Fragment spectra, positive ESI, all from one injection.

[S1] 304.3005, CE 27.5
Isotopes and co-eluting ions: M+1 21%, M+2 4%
    58.0660,0.08 (C3H8N+)
    59.0499,0.01
    69.0706,0.01
    81.0704,0.01
    82.9454,0.02
    88.9030,0.01
    90.9772,0.02
    91.0548,0.29 (C7H7+)
    96.9630,0.02
    111.1171,0.02 (C8H15+)
    113.0600,0.01
    158.9300,0.01
    164.9209,0.01
    182.1179,0.12
    203.8437,0.01
    212.2375,0.23 (C14H30N+ loss of C7H8)
    299.7006,0.01
    304.3002,1.00 (precursor)
Annotation: [M]+ of C21H38N: Benzododecinium, CCCCCCCCCCCC[N+](C)(C)Cc1ccccc1, or an isomer much like it. Retention 6.4 min.
Candidates for C21H38N [M]+, with the chance of each: Benzododecinium, CCCCCCCCCCCC[N+](C)(C)Cc1ccccc1: 0.99; something else: 0.01

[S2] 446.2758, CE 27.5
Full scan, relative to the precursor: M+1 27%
    55.0551,0.11 (C4H7+)
    57.0706,0.06 (C4H9+)
    71.0499,0.15 (C4H7O+)
    81.0708,0.06 (C6H9+)
    83.0862,0.55 (C6H11+)
    89.0605,0.08 (C4H9O2+)
    96.9624,0.08
    96.9656,0.11
    101.0602,0.17 (C5H9O2+)
    101.0966,0.07 (C6H13O+)
    106.9509,0.09
    111.0446,0.51 (C6H7O2+)
    129.0550,1.00 (C6H9O3+)
    133.0862,0.07 (C6H13O3+)
    135.1172,0.07 (C10H15+)
    141.0913,0.19 (C8H13O2+)
    147.0654,0.79 (C6H11O4+)
    147.1169,0.07 (C11H15+)
    164.9211,0.16
    165.0914,0.06 (C10H13O2+)
    171.1018,0.23 (C9H15O3+)
    183.1022,0.30 (C10H15O3+)
    189.1127,0.07 (C9H17O4+)
    193.1220,0.08
    201.1125,0.70 (C10H17O4+)
    211.1333,0.60 (C12H19O3+)
    224.8767,0.13
    229.1438,0.76 (C12H21O4+)
    271.1911,0.22 (C15H27O4+)
    283.1906,0.22
    289.2010,0.12
    301.2030,0.07 (C16H29O5+)
    313.2745,0.08 (C19H37O3+)
    339.1808,0.09
    357.1915,0.10 (C18H29O7+ loss of C4H11NO)
    429.2489,0.10 (C22H37O8+ loss of NH3)
Annotation: Likely formula C22H36O8 ([M+NH4]+, ion C22H40NO8+). Retention 6.4 min.
Candidates for C22H36O8 [M+NH4]+, with the chance of each: O=C1CCCCC(=O)OCCCCOC(=O)CCCCC(=O)OCCCCCCO1 (in silico): 0.09; CC1(C)COC(=O)CCCCC(=O)OCC(C)(C)COC(=O)CCCCC(=O)OC1: 0.04; O=C1CCCCCCC(=O)OCCCCOC(=O)CCCCC(=O)OCCCCO1 (in silico): 0.03; something else: 0.84

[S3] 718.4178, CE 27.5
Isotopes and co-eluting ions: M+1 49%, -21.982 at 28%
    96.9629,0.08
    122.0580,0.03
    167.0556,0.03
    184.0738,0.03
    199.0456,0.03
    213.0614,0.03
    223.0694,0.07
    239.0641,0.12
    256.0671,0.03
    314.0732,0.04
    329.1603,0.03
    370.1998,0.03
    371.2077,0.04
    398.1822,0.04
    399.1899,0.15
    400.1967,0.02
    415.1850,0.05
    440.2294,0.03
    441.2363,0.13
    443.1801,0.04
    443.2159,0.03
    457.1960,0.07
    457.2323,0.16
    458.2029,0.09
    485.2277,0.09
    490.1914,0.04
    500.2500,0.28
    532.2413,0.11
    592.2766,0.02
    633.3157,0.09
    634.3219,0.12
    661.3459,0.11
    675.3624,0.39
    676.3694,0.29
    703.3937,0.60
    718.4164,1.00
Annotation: No confident match or formula. Retention 6.3 min.

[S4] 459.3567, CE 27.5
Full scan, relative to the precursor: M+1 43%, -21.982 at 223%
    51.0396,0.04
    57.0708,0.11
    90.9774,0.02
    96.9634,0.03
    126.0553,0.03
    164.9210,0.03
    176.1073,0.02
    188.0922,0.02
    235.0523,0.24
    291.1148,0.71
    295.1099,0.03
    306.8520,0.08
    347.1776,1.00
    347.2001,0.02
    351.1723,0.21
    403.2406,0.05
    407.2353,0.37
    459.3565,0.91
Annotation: No confident match or formula. Retention 6.5 min.

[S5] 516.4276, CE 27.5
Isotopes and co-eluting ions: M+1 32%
    57.0708,0.60 (C4H9+)
    67.0550,0.06 (C5H7+)
    71.0863,0.09 (C5H11+)
    81.0705,0.16 (C6H9+)
    83.0863,0.04
    85.1018,0.05 (C6H13+)
    89.0602,0.06
    90.9773,0.15
    95.0861,0.15 (C7H11+)
    96.9655,0.08
    104.1077,0.05
    107.9673,0.18
    109.1017,0.16 (C8H13+)
    111.1173,0.03
    123.0810,0.05 (C8H11O+)
    126.0554,0.09
    127.0588,0.06
    127.1121,0.68 (C8H15O+)
    145.1227,0.24 (C8H17O2+)
    155.1433,0.22 (C10H19O+)
    158.9642,0.18
    164.9209,0.05
    173.1543,0.09 (C10H21O2+)
    205.1804,0.08 (C11H25O3+)
    226.9517,0.16
    243.1237,0.04
    294.8786,0.05
    306.8522,0.05
    313.2744,0.10 (C19H37O3+)
    322.8262,0.04
    327.2535,0.54 (C19H35O4+)
    328.2972,0.03
    355.2848,1.00 (C21H39O4+)
    429.4433,0.04
    481.3549,0.08
    481.3875,0.09
Annotation: Likely formula C29H54O6 ([M+NH4]+, ion C29H58NO6+). Retention 6.4 min.

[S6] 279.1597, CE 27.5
    57.0708,0.17 (C4H9+)
    59.0500,0.03
    67.0551,0.04
    69.0707,0.02
    71.0863,0.07 (C5H11+)
    80.9486,0.30
    81.0706,0.07 (C6H9+)
    83.0863,0.03
    87.0447,0.05 (C4H7O2+)
    90.9772,0.04
    93.0704,0.04
    95.0861,0.05 (C7H11+)
    101.0603,0.06 (C5H9O2+)
    107.0860,0.03
    109.1016,0.04
    121.1015,0.04 (C9H13+)
    123.1171,0.03
    135.0807,0.02
    135.1172,0.03
    149.0236,1.00 (C8H5O3+)
    149.0965,0.03
    164.9207,0.04
    167.0343,0.08 (C8H7O4+)
    191.0706,0.18 (C11H11O3+ loss of C5H12O)
    209.0812,0.27 (C11H13O4+ loss of C5H10)
    261.2212,0.03
Annotation: Likely formula C16H22O4 ([M+H]+, ion C16H23O4+). Retention 6.3 min.
Candidates for C16H22O4 [M+H]+, with the chance of each: 2-O-pentan-2-yl 1-O-propyl benzene-1,2-dicarboxylate, CCCOC(=O)c1ccccc1C(=O)OC(C)CCC: 0.06; Dibutyl phthalate, CCCCOC(=O)c1ccccc1C(=O)OCCCC: 0.04; Diisobutyl phthalate, CC(C)COC(=O)c1ccccc1C(=O)OCC(C)C: 0.03; something else: 0.87

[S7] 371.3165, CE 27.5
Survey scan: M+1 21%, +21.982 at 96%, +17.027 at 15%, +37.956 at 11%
    55.0550,0.04 (C4H7+)
    57.0708,0.20 (C4H9+)
    71.0863,0.40 (C5H11+)
    73.0475,0.04
    81.0705,0.03
    82.9455,0.03
    83.0498,0.05
    83.0861,0.02
    86.0607,0.02
    89.0603,0.07
    91.0579,0.18
    95.0859,0.02
    96.9652,0.08
    98.9196,0.02
    101.0603,0.53 (C5H9O2+)
    107.9673,0.03
    111.0446,0.33 (C6H7O2+)
    114.0738,0.02
    125.0963,0.02
    129.0550,1.00 (C6H9O3+)
    133.1048,0.09
    147.0654,0.90 (C6H11O4+)
    164.9210,0.04
    166.9168,0.02
    171.1019,0.34
    189.1126,0.08
    207.1234,0.03
    231.1595,0.13
    268.2639,0.38
    285.0102,0.10
    329.0848,0.03
    345.0679,0.05
    355.0697,0.02
Annotation: Formula C22H42O4, ion [M+H]+. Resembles Di(2-ethylhexyl) adipate (CCCCC(CC)COC(=O)CCCCC(=O)OCC(CC)CCCC) but not peak for peak; possibly an isomer. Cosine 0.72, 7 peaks. Retention 6.4 min.

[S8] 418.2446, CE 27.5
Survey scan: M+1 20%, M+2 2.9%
    55.0551,0.04 (C4H7+)
    80.9485,0.05
    83.0862,0.02
    89.0603,0.08 (C4H9O2+)
    90.9774,0.03
    96.9645,0.07
    101.0602,0.06 (C5H9O2+)
    107.9674,0.02
    111.0446,0.14 (C6H7O2+)
    129.0549,0.36 (C6H9O3+)
    133.0861,0.04 (C6H13O3+)
    135.1169,0.02
    147.0654,0.31 (C6H11O4+)
    159.0766,0.02
    164.9208,0.05
    171.1018,0.06 (C9H15O3+)
    183.1018,0.29 (C10H15O3+)
    189.1121,0.04
    201.1125,1.00 (C10H17O4+)
    231.1599,0.02
    235.7571,0.02
    255.1598,0.06 (C14H23O4+)
    311.1497,0.03
    329.1588,0.05
    377.7833,0.02
    401.2181,0.06 (C20H33O8+ loss of NH3)
Annotation: The ion is C20H36NO8+. Retention 6.4 min.

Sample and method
Organism: Homo sapiens
MS platform: Thermo Q Exactive Orbitrap
Preparation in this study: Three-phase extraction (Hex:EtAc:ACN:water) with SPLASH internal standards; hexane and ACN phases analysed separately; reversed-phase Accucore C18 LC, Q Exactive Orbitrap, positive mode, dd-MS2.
Extract: acetonitrile phase (polar lipids)
Clinical group: healthy
Material: adipose tissue
This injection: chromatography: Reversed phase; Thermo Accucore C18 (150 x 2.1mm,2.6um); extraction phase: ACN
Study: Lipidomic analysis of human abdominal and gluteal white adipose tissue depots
